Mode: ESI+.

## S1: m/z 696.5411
Large (> 50 %):
262.2529 [C18H32N+]
Medium (10–50 %):
516.4775 [C34H62NO2+ (loss of C6H12O6)], 94.0652 [C6H8N+]
Small (≤ 10 %):
81.0700 [C6H9+], 93.0699 [C7H9+], 79.0545 [C6H7+], 250.2533 [C17H32N+], 95.0856 [C7H11+], 280.2632 [C18H34NO+], 518.4923 [C34H64NO2+ (loss of C6H10O6)], 121.1012, 245.2265 [C18H29+], 96.0807 [C6H10N+], 107.0856 [C8H11+]
Ion C40H74NO8+, likely [M+H]+ of C40H73NO8; structure open. RT 13.2 min.

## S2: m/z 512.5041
Large (> 50 %):
512.5038 [C32H66NO3+ (precursor)], 256.2636 [C16H34NO+], 283.2632 [C18H35O2+]
Medium (10–50 %):
88.0757 [C4H10NO+], 102.0912 [C5H12NO+]
Small (≤ 10 %):
70.0655 [C4H8N+], 228.2324 [C14H30NO+], 71.0858 [C5H11+], 311.2927, 274.2740 [C16H36NO2+], 499.1562, 83.0856 [C6H11+], 213.8340, 108.9268
Ion formula C32H66NO3+; adduct and structure open. RT 13.1 min.

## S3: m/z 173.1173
Large (> 50 %):
71.0859 [C5H11+ (loss of C4H6O3)], 99.0805 [C6H11O+ (loss of C3H6O2)]
Medium (10–50 %):
173.1175 [C9H17O3+ (precursor)], 117.0910 [C6H13O2+ (loss of C3H4O)], 89.0598 [C4H9O2+ (loss of C5H8O)]
Small (≤ 10 %):
75.0443 [C3H7O2+ (loss of C6H10O)], 87.0443 [C4H7O2+ (loss of C5H10O)], 100.0245, 81.0701, 145.1018, 131.0853, 71.0495, 149.9411, 122.0200
Ion formula C9H17O3+; adduct and structure open. RT 12.8 min.

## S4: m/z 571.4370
Large (> 50 %):
571.4353 [C36H59O5+ (precursor)], 95.0855 [C7H11+], 81.0701 [C6H9+]
Medium (10–50 %):
93.0700 [C7H9+], 119.0855 [C9H11+], 133.1011 [C10H13+], 107.0855 [C8H11+], 121.1010, 105.0699 [C8H9+], 109.1013 [C8H13+], 131.0854 [C10H11+], 145.1013 [C11H13+], 79.0545 [C6H7+], 135.1169 [C10H15+]
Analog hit: DG 36:6 | [M+H]+ | delta -42.0470 | -C3H6. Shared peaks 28, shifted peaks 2. So [M+H]+ of C36H58O5. The formula is firmer than the structure. RT 12.8 min.

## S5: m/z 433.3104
Large (> 50 %):
85.0649 [C5H9O+], 119.0854 [C9H11+]
Medium (10–50 %):
145.1012 [C11H13+], 151.1117 [C10H15O+], 105.0699 [C8H9+], 93.0699 [C7H9+], 137.0962 [C9H13O+], 91.0542 [C7H7+], 131.0856 [C10H11+], 125.0961 [C8H13O+], 157.1010 [C12H13+], 121.1013, 107.0854 [C8H11+], 95.0854 [C7H11+]
Best ion formula, uncertain: C30H41O2+. Class: Prenol lipids. RT 12.7 min.
Candidates for C30H42O3 [M+H-H2O]+, with the chance of each: CC(C=CC=C(C)C=CC1=C(C)CC(O)CC1(C)C)=CC=CC=C(C)C=CC(=O)C(C)(C)O, p=6% | CC(C=CC=C(C)C=CC12OC1(C)CC(O)CC2(C)C)=CC=CC=C(C)C=CC=C(C)CO (in silico), p=5% | something else, p=89%

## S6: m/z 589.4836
Large (> 50 %):
81.0701 [C6H9+], 95.0856 [C7H11+], 589.4846 [C37H65O5+ (precursor)], 93.0700 [C7H9+], 311.2580 [C19H35O3+], 109.1011 [C8H13+]
Medium (10–50 %):
121.1011, 107.0855 [C8H11+], 135.1169 [C10H15+], 79.0544 [C6H7+], 335.2577 [C21H35O3+], 261.2221 [C18H29O+], 83.0858 [C6H11+], 571.4698
Ion formula C37H65O5+; adduct and structure open. RT 13.0 min.

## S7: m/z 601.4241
Large (> 50 %):
221.1537 [C14H21O2+], 165.0911 [C10H13O2+]
Medium (10–50 %):
145.1012 [C11H13+], 119.0856 [C9H11+], 105.0699 [C8H9+], 147.0805 [C10H11O+], 93.0700 [C7H9+], 203.1431 [C14H19O+], 107.0857 [C8H11+], 121.1013, 157.1014 [C12H13+], 133.1012 [C10H13+], 159.1167 [C12H15+], 131.0855 [C10H11+]
Ion formula C40H57O4+; adduct and structure open. RT 12.9 min.

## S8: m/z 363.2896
Large (> 50 %):
179.1430 [C12H19O+ (loss of C11H20O2)], 363.2894 [C23H39O3+ (precursor)]
Medium (10–50 %):
123.0805 [C8H11O+], 109.0649 [C7H9O+]
Small (≤ 10 %):
95.0854 [C7H11+], 81.0701 [C6H9+], 71.0859, 331.2664, 90.9767, 121.1012, 119.0854, 193.1586, 109.1012, 105.0698
Ion formula C23H39O3+; adduct and structure open. RT 13.2 min.

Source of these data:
Listed for the study as a whole: Homo sapiens, Solanum lycopersicum
Instrument: Q Exactive
Study design: Benchmark dataset of mixtures of four extracts (human serum reference material, two human fecal samples, tomato seedling) combined at defined ratios. Runs were acquired on a Q Exactive under three chromatographic conditions to test ordination methods on gradients of sample proportions.
Sample: material: mixture of extracts; extract: 70/30 methanol/water, SPE; group: mixture percent fecal 1_fecal 2_tomato_serum: 0_0_75_25; method: C18-polar chromatography, positive mode, Q Exactive
Data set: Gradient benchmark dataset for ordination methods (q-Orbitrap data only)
